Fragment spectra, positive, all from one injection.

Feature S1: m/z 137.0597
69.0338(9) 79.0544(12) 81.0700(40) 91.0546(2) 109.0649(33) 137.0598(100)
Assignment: Composition C8H9O2+; not identified further. Retention time: 492 s.
Peak assignments: 69.0338 C4H5O+ loss of C4H4O; 79.0544 C6H7+ loss of C2H2O2; 81.0700 C6H9+ loss of C2O2; 91.0546 C7H7+ loss of CH2O2; 109.0649 C7H9O+ loss of CO; 137.0598 C8H9O2+ precursor

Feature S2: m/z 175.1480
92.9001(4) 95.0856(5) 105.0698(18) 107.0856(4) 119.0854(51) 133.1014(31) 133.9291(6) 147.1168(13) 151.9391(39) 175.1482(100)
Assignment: Composition C13H19+; not identified further. Retention time: 477 s.
Peak assignments: 95.0856 C7H11+ loss of C6H8; 105.0698 C8H9+ loss of C5H10; 107.0856 C8H11+ loss of C5H8; 119.0854 C9H11+ loss of C4H8; 133.1014 C10H13+ loss of C3H6; 147.1168 C11H15+ loss of C2H4; 175.1482 C13H19+ precursor

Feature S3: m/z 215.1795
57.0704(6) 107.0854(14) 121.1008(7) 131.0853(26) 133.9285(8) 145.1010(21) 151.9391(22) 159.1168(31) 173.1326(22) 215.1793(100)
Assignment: Composition C16H23+; not identified further. Retention time: 483 s.
Peak assignments: 57.0704 C4H9+; 107.0854 C8H11+; 121.1008 C9H13+ loss of C7H10; 131.0853 C10H11+ loss of C6H12; 145.1010 C11H13+ loss of C5H10; 159.1168 C12H15+ loss of C4H8; 173.1326 C13H17+ loss of C3H6; 215.1793 C16H23+ precursor

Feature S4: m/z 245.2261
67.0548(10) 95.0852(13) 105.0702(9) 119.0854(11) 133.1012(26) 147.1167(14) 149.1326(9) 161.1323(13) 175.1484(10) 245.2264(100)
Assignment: Composition C18H29+; not identified further. Retention time: 486 s.
Peak assignments: 67.0548 C5H7+; 95.0852 C7H11+; 105.0702 C8H9+; 119.0854 C9H11+; 133.1012 C10H13+; 147.1167 C11H15+ loss of C7H14; 149.1326 C11H17+ loss of C7H12; 161.1323 C12H17+ loss of C6H12; 175.1484 C13H19+ loss of C5H10; 245.2264 C18H29+ precursor

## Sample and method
Organism or sample type: Mus musculus
Acquired on: Q Exactive
Preparation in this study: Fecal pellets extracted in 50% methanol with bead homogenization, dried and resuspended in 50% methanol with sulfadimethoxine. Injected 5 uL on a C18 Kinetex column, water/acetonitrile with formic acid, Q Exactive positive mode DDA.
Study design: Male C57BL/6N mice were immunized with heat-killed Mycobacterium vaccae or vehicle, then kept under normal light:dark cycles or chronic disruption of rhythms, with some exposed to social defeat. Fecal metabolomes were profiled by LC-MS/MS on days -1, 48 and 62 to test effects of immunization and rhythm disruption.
Material: feces
Latitude and longitude as deposited: 40.10 N, 107.25 W
Social defeat: SHC
Time: day 62
Method: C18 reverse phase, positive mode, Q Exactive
Setting: chronic disruption of rhythms
Strain: C57BL/6N
Treatment: vehicle (borate-buffered saline)
Dataset: ONR Primary - Stool
MassIVE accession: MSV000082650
